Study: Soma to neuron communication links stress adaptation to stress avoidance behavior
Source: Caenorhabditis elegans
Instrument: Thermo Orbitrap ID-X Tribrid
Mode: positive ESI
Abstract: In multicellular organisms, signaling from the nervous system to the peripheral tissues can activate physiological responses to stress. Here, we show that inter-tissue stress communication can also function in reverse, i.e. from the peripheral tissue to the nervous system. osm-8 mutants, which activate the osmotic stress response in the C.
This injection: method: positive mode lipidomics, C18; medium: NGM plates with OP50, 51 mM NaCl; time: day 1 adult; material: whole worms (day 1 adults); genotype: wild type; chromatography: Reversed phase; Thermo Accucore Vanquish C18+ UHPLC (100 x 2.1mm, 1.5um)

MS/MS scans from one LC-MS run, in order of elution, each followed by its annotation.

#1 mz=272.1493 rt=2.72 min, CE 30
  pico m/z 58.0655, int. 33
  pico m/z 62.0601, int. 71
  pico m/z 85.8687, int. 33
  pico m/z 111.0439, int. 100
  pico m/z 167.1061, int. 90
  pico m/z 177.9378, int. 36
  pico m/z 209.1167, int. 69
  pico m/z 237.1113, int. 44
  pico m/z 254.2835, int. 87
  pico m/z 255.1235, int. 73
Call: The ion is C13H22NO5+. (p = 0.96).
Annotated peaks: 111.0439: C6H7O2+ | 167.1061: C10H15O2+ | 209.1167: C12H17O3+ | 237.1113: C13H17O4+

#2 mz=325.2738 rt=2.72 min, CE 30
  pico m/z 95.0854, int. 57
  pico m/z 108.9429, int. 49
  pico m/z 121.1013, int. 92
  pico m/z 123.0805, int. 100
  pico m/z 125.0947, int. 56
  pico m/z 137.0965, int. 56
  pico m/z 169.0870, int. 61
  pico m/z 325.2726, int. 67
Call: The ion is C20H37O3+. (p = 0.94).
Annotated peaks: 95.0854: C7H11+ | 121.1013: C9H13+ | 123.0805: C8H11O+ | 137.0965: C9H13O+ | 325.2726: C20H37O3+ precursor

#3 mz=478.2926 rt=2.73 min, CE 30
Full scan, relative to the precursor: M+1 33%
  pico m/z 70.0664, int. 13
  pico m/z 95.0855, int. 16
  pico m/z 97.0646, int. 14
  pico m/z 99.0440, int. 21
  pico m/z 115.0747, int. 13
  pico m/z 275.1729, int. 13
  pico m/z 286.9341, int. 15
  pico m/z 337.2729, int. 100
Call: lysophosphatidylethanolamine; LPE 18:2; C23H44NO7P; [M+H]+.
Annotated peaks: 95.0855: C7H11+ | 97.0646: C6H9O+ | 99.0440: C5H7O2+ | 115.0747: C6H11O2+ | 337.2729: C21H37O3+
